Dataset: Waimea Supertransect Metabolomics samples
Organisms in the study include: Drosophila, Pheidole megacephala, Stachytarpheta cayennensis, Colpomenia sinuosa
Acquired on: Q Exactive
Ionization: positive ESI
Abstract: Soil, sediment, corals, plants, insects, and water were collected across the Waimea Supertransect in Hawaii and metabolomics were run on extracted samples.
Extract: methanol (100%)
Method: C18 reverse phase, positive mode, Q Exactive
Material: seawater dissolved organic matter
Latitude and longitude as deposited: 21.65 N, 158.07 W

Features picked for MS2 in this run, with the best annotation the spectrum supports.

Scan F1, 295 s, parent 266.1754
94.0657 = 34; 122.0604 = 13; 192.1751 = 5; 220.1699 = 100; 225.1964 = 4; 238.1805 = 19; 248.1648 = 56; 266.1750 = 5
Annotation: C15H24NO3+; most likely C15H23NO3 as [M+H]+. No structure assigned.
Peak assignments: 266.1750 = precursor; 248.1648 = C15H22NO2+ (loss of H2O); 238.1805 = C14H24NO2+ (loss of CO); 220.1699 = C14H22NO+ (loss of CH2O2); 192.1751 = C13H22N+ (loss of C2H2O3); 122.0604 = C7H8NO+; 94.0657 = C6H8N+

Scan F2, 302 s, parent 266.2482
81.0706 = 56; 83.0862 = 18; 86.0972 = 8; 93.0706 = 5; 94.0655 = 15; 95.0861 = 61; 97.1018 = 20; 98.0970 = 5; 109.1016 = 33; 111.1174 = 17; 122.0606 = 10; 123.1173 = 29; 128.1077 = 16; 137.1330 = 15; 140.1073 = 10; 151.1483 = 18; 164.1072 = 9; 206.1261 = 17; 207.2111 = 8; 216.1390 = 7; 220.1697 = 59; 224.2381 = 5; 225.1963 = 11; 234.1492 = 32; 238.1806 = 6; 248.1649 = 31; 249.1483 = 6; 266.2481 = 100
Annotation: Ion formula C17H32NO+; adduct and structure open.
Peak assignments: 266.2481 = precursor; 224.2381 = C15H30N+ (loss of C2H2O); 207.2111 = C15H27+ (loss of C2H5NO); 151.1483 = C11H19+; 140.1073 = C8H14NO+; 137.1330 = C10H17+; 128.1077 = C7H14NO+; 123.1173 = C9H15+; 111.1174 = C8H15+; 109.1016 = C8H13+; 98.0970 = C6H12N+; 97.1018 = C7H13+; 95.0861 = C7H11+; 94.0655 = C6H8N+; 93.0706 = C7H9+; 86.0972 = C5H12N+; 83.0862 = C6H11+; 81.0706 = C6H9+

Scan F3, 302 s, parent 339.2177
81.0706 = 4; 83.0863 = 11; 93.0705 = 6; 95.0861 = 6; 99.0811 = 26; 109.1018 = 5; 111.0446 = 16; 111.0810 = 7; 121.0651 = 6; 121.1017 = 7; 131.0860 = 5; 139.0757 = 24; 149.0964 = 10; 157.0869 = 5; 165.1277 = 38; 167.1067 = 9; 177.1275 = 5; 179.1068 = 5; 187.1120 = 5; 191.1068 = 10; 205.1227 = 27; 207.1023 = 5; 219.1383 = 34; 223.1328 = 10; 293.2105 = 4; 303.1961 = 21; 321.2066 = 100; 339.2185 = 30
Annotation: Ion formula C19H31O5+; adduct and structure open.
Peak assignments: 339.2185 = precursor; 321.2066 = C19H29O4+ (loss of H2O); 303.1961 = C19H27O3+ (loss of 2 H2O); 219.1383 = C14H19O2+; 207.1023 = C12H15O3+; 205.1227 = C13H17O2+; 191.1068 = C12H15O2+; 179.1068 = C11H15O2+; 177.1275 = C12H17O+; 167.1067 = C10H15O2+; 165.1277 = C11H17O+; 157.0869 = C8H13O3+; 149.0964 = C10H13O+; 139.0757 = C8H11O2+; 131.0860 = C10H11+; 121.1017 = C9H13+; 121.0651 = C8H9O+; 111.0810 = C7H11O+; 111.0446 = C6H7O2+; 109.1018 = C8H13+; 99.0811 = C6H11O+; 95.0861 = C7H11+; 93.0705 = C7H9+; 83.0863 = C6H11+; 81.0706 = C6H9+

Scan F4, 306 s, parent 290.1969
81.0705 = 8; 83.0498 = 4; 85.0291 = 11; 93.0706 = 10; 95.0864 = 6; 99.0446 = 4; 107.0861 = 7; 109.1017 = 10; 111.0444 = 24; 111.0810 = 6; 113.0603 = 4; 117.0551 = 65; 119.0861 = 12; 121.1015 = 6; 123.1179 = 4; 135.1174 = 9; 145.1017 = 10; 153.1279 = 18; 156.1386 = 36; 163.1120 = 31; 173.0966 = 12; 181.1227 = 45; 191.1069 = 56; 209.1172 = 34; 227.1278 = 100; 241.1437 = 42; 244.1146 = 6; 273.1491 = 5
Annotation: Ion formula C14H28NO5+; adduct and structure open.
Peak assignments: 241.1437 = C13H21O4+ (loss of CH7NO); 227.1278 = C12H19O4+ (loss of C2H9NO); 209.1172 = C12H17O3+ (loss of C2H11NO2); 191.1069 = C12H15O2+ (loss of C2H13NO3); 181.1227 = C11H17O2+; 173.0966 = C12H13O+; 163.1120 = C11H15O+; 156.1386 = C9H18NO+; 153.1279 = C10H17O+; 145.1017 = C11H13+; 135.1174 = C10H15+; 123.1179 = C9H15+; 121.1015 = C9H13+; 119.0861 = C9H11+; 117.0551 = C5H9O3+; 113.0603 = C6H9O2+; 111.0810 = C7H11O+; 111.0444 = C6H7O2+; 109.1017 = C8H13+; 107.0861 = C8H11+; 99.0446 = C5H7O2+; 95.0864 = C7H11+; 93.0706 = C7H9+; 85.0291 = C4H5O2+; 83.0498 = C5H7O+; 81.0705 = C6H9+

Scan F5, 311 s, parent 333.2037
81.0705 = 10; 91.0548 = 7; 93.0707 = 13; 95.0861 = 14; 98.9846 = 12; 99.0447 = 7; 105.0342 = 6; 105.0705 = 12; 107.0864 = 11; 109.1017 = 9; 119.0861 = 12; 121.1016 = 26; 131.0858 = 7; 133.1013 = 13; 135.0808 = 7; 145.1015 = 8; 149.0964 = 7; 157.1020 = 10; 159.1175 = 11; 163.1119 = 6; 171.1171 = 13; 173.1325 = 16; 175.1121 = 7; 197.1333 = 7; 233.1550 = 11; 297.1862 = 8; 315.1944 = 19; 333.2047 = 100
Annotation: Ion formula C18H30NaO4+; adduct and structure open. Another ion of the same compound would help confirm this.
Peak assignments: 333.2047 = precursor; 315.1944 = C18H28NaO3+ (loss of H2O); 233.1550 = C15H21O2+; 197.1333 = C15H17+; 175.1121 = C12H15O+; 173.1325 = C13H17+; 171.1171 = C13H15+; 163.1119 = C11H15O+; 159.1175 = C12H15+; 157.1020 = C12H13+; 149.0964 = C10H13O+; 145.1015 = C11H13+; 135.0808 = C9H11O+; 133.1013 = C10H13+; 131.0858 = C10H11+; 121.1016 = C9H13+; 119.0861 = C9H11+; 109.1017 = C8H13+; 107.0864 = C8H11+; 105.0705 = C8H9+; 105.0342 = C7H5O+; 99.0447 = C5H7O2+; 95.0861 = C7H11+; 93.0707 = C7H9+; 91.0548 = C7H7+; 81.0705 = C6H9+

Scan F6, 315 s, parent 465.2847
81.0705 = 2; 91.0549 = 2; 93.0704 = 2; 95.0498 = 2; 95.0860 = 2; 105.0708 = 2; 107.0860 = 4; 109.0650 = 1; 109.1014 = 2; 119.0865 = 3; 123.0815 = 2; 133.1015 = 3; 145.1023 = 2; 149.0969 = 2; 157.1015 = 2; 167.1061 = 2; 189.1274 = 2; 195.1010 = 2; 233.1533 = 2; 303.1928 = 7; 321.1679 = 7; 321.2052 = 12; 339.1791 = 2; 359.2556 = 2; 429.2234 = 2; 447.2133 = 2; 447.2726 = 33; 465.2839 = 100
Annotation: C24H42NaO7+; most likely C24H42O7 as [M+Na]+. No structure assigned.
Peak assignments: 465.2839 = precursor; 447.2726 = C24H40NaO6+ (loss of H2O); 339.1791 = C16H28NaO6+; 321.2052 = C17H30NaO4+; 321.1679 = C16H26NaO5+; 233.1533 = C13H22NaO2+; 195.1010 = C9H16NaO3+; 189.1274 = C13H17O+; 157.1015 = C12H13+; 149.0969 = C10H13O+; 145.1023 = C11H13+; 133.1015 = C10H13+; 123.0815 = C8H11O+; 119.0865 = C9H11+; 109.1014 = C8H13+; 109.0650 = C7H9O+; 107.0860 = C8H11+; 105.0708 = C8H9+; 95.0860 = C7H11+; 95.0498 = C6H7O+; 93.0704 = C7H9+; 91.0549 = C7H7+; 81.0705 = C6H9+

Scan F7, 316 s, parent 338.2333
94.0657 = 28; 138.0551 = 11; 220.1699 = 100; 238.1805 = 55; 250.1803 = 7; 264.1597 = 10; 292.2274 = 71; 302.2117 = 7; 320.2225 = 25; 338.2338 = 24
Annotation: C19H32NO4+; most likely C19H31NO4 as [M+H]+. No structure assigned.
Peak assignments: 338.2338 = precursor; 320.2225 = C19H30NO3+ (loss of H2O); 302.2117 = C19H28NO2+ (loss of 2 H2O); 292.2274 = C18H30NO2+ (loss of CH2O2); 264.1597 = C15H22NO3+ (loss of C4H10O); 250.1803 = C15H24NO2+ (loss of C4H8O2); 238.1805 = C14H24NO2+; 220.1699 = C14H22NO+; 138.0551 = C7H8NO2+; 94.0657 = C6H8N+

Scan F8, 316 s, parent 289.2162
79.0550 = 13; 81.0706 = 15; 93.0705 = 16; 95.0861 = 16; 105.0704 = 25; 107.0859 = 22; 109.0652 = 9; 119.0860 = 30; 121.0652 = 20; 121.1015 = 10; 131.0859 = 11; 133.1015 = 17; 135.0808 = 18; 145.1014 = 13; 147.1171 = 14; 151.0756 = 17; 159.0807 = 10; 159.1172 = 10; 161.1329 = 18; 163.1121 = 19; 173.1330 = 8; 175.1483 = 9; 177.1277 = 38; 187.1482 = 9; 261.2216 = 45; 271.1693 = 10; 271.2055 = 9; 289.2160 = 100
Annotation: Ion formula C19H29O2+; adduct and structure open.
Peak assignments: 289.2160 = precursor; 261.2216 = C18H29O+ (loss of CO); 187.1482 = C14H19+; 177.1277 = C12H17O+; 175.1483 = C13H19+; 173.1330 = C13H17+; 163.1121 = C11H15O+; 161.1329 = C12H17+; 159.1172 = C12H15+; 159.0807 = C11H11O+; 151.0756 = C9H11O2+; 147.1171 = C11H15+; 145.1014 = C11H13+; 135.0808 = C9H11O+; 133.1015 = C10H13+; 131.0859 = C10H11+; 121.1015 = C9H13+; 121.0652 = C8H9O+; 119.0860 = C9H11+; 109.0652 = C7H9O+; 107.0859 = C8H11+; 105.0704 = C8H9+; 95.0861 = C7H11+; 93.0705 = C7H9+; 81.0706 = C6H9+; 79.0550 = C6H7+

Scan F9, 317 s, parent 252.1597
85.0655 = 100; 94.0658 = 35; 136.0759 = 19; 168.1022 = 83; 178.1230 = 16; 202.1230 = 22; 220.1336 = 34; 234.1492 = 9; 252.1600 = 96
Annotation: C14H22NO3+; most likely C14H21NO3 as [M+H]+. No structure assigned.
Peak assignments: 252.1600 = precursor; 234.1492 = C14H20NO2+ (loss of H2O); 220.1336 = C13H18NO2+ (loss of CH4O); 202.1230 = C13H16NO+ (loss of CH6O2); 178.1230 = C11H16NO+ (loss of C3H6O2); 168.1022 = C9H14NO2+ (loss of C5H8O); 136.0759 = C8H10NO+; 94.0658 = C6H8N+; 85.0655 = C5H9O+

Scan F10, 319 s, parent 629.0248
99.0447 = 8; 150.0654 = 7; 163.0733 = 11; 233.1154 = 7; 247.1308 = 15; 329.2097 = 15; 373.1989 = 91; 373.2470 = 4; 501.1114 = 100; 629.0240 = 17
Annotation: Not annotated.

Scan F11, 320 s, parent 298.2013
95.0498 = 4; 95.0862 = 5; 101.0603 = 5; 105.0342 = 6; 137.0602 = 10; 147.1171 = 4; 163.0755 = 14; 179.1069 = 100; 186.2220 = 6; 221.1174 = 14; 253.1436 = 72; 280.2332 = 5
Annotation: Ion formula C16H28NO4+; adduct and structure open.
Peak assignments: 253.1436 = C14H21O4+ (loss of C2H7N); 221.1174 = C13H17O3+ (loss of C3H11NO); 179.1069 = C11H15O2+; 163.0755 = C10H11O2+; 147.1171 = C11H15+; 137.0602 = C8H9O2+; 105.0342 = C7H5O+; 101.0603 = C5H9O2+; 95.0862 = C7H11+; 95.0498 = C6H7O+

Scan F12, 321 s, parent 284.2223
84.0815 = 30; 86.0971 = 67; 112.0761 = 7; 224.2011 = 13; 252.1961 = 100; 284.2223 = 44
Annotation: C16H30NO3+; most likely C16H29NO3 as [M+H]+. No structure assigned.
Candidates for C16H29NO3 [M+H]+, with the chance of each: O=C(O)CCCCCCCCCC(=O)N1CCCCC1 (in silico), p=16%; not listed, p=84%
Peak assignments: 284.2223 = precursor; 252.1961 = C15H26NO2+ (loss of CH4O); 224.2011 = C14H26NO+ (loss of C2H4O2); 112.0761 = C6H10NO+; 86.0971 = C5H12N+; 84.0815 = C5H10N+

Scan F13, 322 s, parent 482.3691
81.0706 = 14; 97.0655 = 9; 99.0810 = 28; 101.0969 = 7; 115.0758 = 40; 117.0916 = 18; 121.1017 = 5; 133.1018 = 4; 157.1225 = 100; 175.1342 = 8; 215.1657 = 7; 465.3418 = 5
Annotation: C24H52NO8+; most likely C24H48O8 as [M+NH4]+. No structure assigned.
Peak assignments: 215.1657 = C12H23O3+; 175.1342 = C9H19O3+; 157.1225 = C9H17O2+; 133.1018 = C10H13+; 121.1017 = C9H13+; 117.0916 = C6H13O2+; 115.0758 = C6H11O2+; 101.0969 = C6H13O+; 99.0810 = C6H11O+; 97.0655 = C6H9O+; 81.0706 = C6H9+

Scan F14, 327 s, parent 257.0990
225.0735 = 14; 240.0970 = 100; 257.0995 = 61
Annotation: C16H17OS+; most likely C16H16OS as [M+H]+. No structure assigned.
Candidates for C16H16OS [M+H]+, with the chance of each: 3-ethyl-8-methyl-6H-benzo[c]thiochromene 5-oxide, CCc1ccc2c(c1)S(=O)Cc1cc(C)ccc1-2, p=4%; 2,9,9-trimethylthioxanthene 10-oxide, Cc1ccc2c(c1)C(C)(C)c1ccccc1S2=O, p=3%; CCc1ccc2c(c1)S(=O)c1cc(CC)ccc1-2 (in silico), p=3%; not listed, p=90%
Peak assignments: 257.0995 = precursor; 240.0970 = C16H16S+•; 225.0735 = C15H13S+ (loss of CH4O)

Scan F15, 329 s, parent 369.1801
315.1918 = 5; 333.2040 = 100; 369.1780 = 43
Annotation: C18H31ClNaO4+; most likely C18H31ClO4 as [M+Na]+. No structure assigned.
Peak assignments: 369.1780 = precursor; 333.2040 = C18H30NaO4+ (loss of HCl)

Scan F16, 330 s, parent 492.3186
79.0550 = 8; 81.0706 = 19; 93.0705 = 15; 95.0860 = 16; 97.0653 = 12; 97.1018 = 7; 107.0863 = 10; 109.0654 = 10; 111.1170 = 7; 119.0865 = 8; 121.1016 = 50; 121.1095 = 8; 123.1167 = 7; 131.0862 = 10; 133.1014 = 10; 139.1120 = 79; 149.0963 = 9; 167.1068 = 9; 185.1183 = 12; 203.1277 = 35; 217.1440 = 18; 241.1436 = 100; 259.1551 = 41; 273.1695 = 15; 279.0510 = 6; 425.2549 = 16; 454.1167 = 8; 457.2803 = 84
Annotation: C24H46NO9+; most likely C24H42O9 as [M+NH4]+. No structure assigned.
Peak assignments: 457.2803 = C24H41O8+ (loss of H2O + NH3); 425.2549 = C23H37O7+ (loss of CH9NO2); 259.1551 = C13H23O5+; 241.1436 = C13H21O4+; 217.1440 = C11H21O4+; 185.1183 = C10H17O3+; 167.1068 = C10H15O2+; 149.0963 = C10H13O+; 139.1120 = C9H15O+; 133.1014 = C10H13+; 131.0862 = C10H11+; 123.1167 = C9H15+; 121.1016 = C9H13+; 119.0865 = C9H11+; 111.1170 = C8H15+; 109.0654 = C7H9O+; 107.0863 = C8H11+; 97.1018 = C7H13+; 97.0653 = C6H9O+; 95.0860 = C7H11+; 93.0705 = C7H9+; 81.0706 = C6H9+; 79.0550 = C6H7+

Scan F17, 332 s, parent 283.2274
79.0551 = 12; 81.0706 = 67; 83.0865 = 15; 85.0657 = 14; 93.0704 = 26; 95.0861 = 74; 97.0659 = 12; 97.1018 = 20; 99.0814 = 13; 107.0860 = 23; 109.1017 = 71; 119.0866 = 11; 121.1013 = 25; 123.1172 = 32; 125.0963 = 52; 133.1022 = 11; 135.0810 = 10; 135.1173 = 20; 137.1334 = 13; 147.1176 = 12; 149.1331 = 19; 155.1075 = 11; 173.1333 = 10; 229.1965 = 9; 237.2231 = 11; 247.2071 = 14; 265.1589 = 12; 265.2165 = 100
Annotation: Ion formula C17H31O3+; adduct and structure open.
Peak assignments: 265.2165 = C17H29O2+ (loss of H2O); 247.2071 = C17H27O+ (loss of 2 H2O); 237.2231 = C16H29O+ (loss of CH2O2); 229.1965 = C17H25+ (loss of 3 H2O); 155.1075 = C9H15O2+; 149.1331 = C11H17+; 147.1176 = C11H15+; 137.1334 = C10H17+; 135.1173 = C10H15+; 135.0810 = C9H11O+; 133.1022 = C10H13+; 125.0963 = C8H13O+; 123.1172 = C9H15+; 121.1013 = C9H13+; 119.0866 = C9H11+; 109.1017 = C8H13+; 107.0860 = C8H11+; 99.0814 = C6H11O+; 97.1018 = C7H13+; 97.0659 = C6H9O+; 95.0861 = C7H11+; 93.0704 = C7H9+; 85.0657 = C5H9O+; 83.0865 = C6H11+; 81.0706 = C6H9+; 79.0551 = C6H7+

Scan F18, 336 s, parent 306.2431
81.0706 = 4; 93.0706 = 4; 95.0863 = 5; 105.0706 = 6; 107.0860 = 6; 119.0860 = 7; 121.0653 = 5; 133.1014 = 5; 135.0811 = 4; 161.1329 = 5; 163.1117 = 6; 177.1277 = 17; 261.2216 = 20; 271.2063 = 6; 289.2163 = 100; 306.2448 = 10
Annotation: Ion formula C19H32NO2+; adduct and structure open.
Peak assignments: 306.2448 = precursor; 289.2163 = C19H29O2+ (loss of NH3); 271.2063 = C19H27O+ (loss of H2O + NH3); 261.2216 = C18H29O+ (loss of CH3NO); 177.1277 = C12H17O+; 163.1117 = C11H15O+; 161.1329 = C12H17+; 135.0811 = C9H11O+; 133.1014 = C10H13+; 121.0653 = C8H9O+; 119.0860 = C9H11+; 107.0860 = C8H11+; 105.0706 = C8H9+; 95.0863 = C7H11+; 93.0706 = C7H9+; 81.0706 = C6H9+

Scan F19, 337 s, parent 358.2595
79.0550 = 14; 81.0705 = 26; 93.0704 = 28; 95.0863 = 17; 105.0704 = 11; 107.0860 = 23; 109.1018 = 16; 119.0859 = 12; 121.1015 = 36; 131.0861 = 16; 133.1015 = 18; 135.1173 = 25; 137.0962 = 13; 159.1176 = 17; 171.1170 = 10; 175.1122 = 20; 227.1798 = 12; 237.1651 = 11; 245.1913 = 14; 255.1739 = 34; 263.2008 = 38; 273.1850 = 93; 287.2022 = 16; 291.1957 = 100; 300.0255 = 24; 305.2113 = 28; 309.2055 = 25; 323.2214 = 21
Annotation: C19H36NO5+; most likely C19H32O5 as [M+NH4]+. No structure assigned.
Peak assignments: 305.2113 = C19H29O3+ (loss of 2 H2O + NH3); 291.1957 = C18H27O3+ (loss of CH9NO2); 287.2022 = C19H27O2+ (loss of H9NO3); 273.1850 = C18H25O2+ (loss of CH11NO3); 263.2008 = C17H27O2+ (loss of C2H9NO3); 245.1913 = C17H25O+; 227.1798 = C17H23+; 175.1122 = C12H15O+; 171.1170 = C13H15+; 159.1176 = C12H15+; 137.0962 = C9H13O+; 135.1173 = C10H15+; 133.1015 = C10H13+; 131.0861 = C10H11+; 121.1015 = C9H13+; 119.0859 = C9H11+; 109.1018 = C8H13+; 107.0860 = C8H11+; 105.0704 = C8H9+; 95.0863 = C7H11+; 93.0704 = C7H9+; 81.0705 = C6H9+; 79.0550 = C6H7+

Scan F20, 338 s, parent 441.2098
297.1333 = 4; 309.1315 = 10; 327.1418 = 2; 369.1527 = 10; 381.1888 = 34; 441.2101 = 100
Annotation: C20H34NaO9+; most likely C20H34O9 as [M+Na]+. No structure assigned.
Peak assignments: 441.2101 = precursor; 381.1888 = C18H30NaO7+ (loss of C2H4O2); 369.1527 = C16H26NaO8+ (loss of C4H8O); 327.1418 = C14H24NaO7+; 309.1315 = C14H22NaO6+
